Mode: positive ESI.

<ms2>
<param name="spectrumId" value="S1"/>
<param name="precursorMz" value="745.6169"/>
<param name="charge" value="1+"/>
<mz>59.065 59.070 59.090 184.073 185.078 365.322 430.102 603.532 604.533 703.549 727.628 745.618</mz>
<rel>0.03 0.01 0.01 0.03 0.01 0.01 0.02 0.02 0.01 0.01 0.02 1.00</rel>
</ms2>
sphingomyelin; SM 37:1;O2; C42H85N2O6P; [M+H]+. Elutes at 9.4 min.
Peaks: 184.073 C5H15NO4P+; 365.322 C27H41+; 745.618 C42H86N2O6P+ precursor

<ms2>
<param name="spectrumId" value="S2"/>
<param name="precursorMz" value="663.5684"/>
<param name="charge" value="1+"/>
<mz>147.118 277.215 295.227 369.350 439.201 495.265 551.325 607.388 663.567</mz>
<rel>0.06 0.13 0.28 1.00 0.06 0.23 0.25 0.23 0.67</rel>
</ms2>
C45H75O3+; most likely C45H74O3 as [M+H]+. No structure assigned. Likely class: Steroids and steroid derivatives. Estimated probability 0.97. Elutes at 9.4 min.
Peaks: 147.118 C11H15+; 277.215 C18H29O2+; 295.227 C18H31O3+; 369.350 C27H45+; 663.567 C45H75O3+ precursor

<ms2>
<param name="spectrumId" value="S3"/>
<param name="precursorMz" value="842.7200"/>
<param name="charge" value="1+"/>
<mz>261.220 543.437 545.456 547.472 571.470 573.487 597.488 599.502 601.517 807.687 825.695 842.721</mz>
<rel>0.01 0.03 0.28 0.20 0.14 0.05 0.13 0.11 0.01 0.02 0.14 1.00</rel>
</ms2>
Level 3: TG 50:5 | C53H92O6 | [M+NH4]+. Elutes at 9.7 min.
Peaks: 261.220 C18H29O+; 545.456 C35H61O4+; 547.472 C35H63O4+; 571.470 C37H63O4+; 573.487 C37H65O4+; 597.488 C39H65O4+; 599.502 C39H67O4+; 601.517 C39H69O4+; 807.687 C53H91O5+ (loss of H2O + NH3); 825.695 C53H93O6+ (loss of NH3); 842.721 C53H96NO6+ precursor

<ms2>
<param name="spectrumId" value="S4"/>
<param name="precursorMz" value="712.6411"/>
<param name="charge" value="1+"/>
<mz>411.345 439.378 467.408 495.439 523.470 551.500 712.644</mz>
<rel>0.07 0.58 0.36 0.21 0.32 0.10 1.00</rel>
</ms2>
Lipid: TG 40:0 (C43H82O6, [M+NH4]+). Elutes at 9.5 min.
Peaks: 411.345 C25H47O4+; 439.378 C27H51O4+; 467.408 C29H55O4+; 495.439 C31H59O4+; 523.470 C33H63O4+ (loss of C10H23NO2); 712.644 C43H86NO6+ precursor

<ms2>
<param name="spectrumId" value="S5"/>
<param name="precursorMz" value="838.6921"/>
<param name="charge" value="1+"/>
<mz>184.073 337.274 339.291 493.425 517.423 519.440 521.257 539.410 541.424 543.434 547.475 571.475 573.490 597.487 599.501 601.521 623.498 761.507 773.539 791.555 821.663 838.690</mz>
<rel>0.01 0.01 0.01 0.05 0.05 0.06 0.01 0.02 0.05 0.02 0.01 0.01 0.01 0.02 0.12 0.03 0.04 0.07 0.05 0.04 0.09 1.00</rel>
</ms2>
triacylglycerol; TG 50:7; C53H88O6; [M+NH4]+. Elutes at 9.5 min.
Peaks: 337.274 C21H37O3+; 339.291 C21H39O3+; 493.425 C31H57O4+; 517.423 C33H57O4+; 519.440 C33H59O4+; 539.410 C35H55O4+; 541.424 C35H57O4+; 571.475 C37H63O4+; 573.490 C37H65O4+; 597.487 C39H65O4+; 599.501 C39H67O4+; 601.521 C39H69O4+; 821.663 C53H89O6+ (loss of NH3); 838.690 C53H92NO6+ precursor

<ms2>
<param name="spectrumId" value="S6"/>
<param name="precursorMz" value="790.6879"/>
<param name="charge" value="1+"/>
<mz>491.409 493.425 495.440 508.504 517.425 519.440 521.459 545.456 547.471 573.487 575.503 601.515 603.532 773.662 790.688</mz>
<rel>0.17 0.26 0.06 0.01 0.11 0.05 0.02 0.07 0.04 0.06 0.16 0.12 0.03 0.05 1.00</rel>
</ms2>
Level 3: TG 46:3 | C49H88O6 | [M+NH4]+. Only the total of carbons and double bonds is known. Elutes at 9.6 min.
Peaks: 491.409 C31H55O4+; 493.425 C31H57O4+; 495.440 C31H59O4+; 517.425 C33H57O4+; 519.440 C33H59O4+; 521.459 C33H61O4+; 545.456 C35H61O4+; 547.471 C35H63O4+; 573.487 C37H65O4+; 575.503 C37H67O4+; 601.515 C39H69O4+ (loss of C10H23NO2); 603.532 C39H71O4+ (loss of C10H21NO2); 773.662 C49H89O6+ (loss of NH3); 790.688 C49H92NO6+ precursor

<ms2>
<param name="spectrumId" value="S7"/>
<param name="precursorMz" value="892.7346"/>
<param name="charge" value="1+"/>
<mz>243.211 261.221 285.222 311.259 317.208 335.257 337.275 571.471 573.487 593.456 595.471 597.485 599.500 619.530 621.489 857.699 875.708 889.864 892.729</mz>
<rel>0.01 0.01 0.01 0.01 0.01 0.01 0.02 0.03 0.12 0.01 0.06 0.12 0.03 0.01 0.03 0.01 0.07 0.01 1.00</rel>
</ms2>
[M+NH4]+ of TG 54:8, C57H94O6 (rule-based lipid annotation). Elutes at 9.7 min.
Peaks: 243.211 C18H27+; 261.221 C18H29O+; 285.222 C20H29O+; 311.259 C19H35O3+; 335.257 C21H35O3+; 337.275 C21H37O3+; 571.471 C37H63O4+; 573.487 C37H65O4+; 593.456 C39H61O4+; 595.471 C39H63O4+; 597.485 C39H65O4+; 599.500 C39H67O4+; 619.530 C39H71O5+; 621.489 C41H65O4+; 857.699 C57H93O5+ (loss of H2O + NH3); 875.708 C57H95O6+ (loss of NH3)

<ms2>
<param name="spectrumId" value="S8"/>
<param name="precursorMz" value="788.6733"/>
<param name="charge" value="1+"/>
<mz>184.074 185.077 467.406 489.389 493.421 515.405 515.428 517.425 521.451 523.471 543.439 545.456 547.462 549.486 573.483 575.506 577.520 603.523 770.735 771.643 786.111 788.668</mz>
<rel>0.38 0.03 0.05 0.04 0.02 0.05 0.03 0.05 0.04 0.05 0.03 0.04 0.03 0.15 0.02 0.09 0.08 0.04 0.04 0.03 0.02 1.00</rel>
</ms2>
[M+NH4]+ of TG 46:4, C49H86O6 (rule-based lipid annotation). Elutes at 9.6 min.
Peaks: 515.428 C30H59O6+; 517.425 C33H57O4+; 523.471 C33H63O4+; 543.439 C35H59O4+; 545.456 C35H61O4+; 549.486 C35H65O4+; 575.506 C37H67O4+; 577.520 C37H69O4+; 603.523 C38H69NO4+•; 788.668 C49H90NO6+ precursor

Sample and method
Organism listed for the study: Homo sapiens/Rattus norvegicus
Method: QTOF positive mode
Study: Metabolomics Workbench ST000661 - GNPS - CHOICE clinical weight loss study
Keywords: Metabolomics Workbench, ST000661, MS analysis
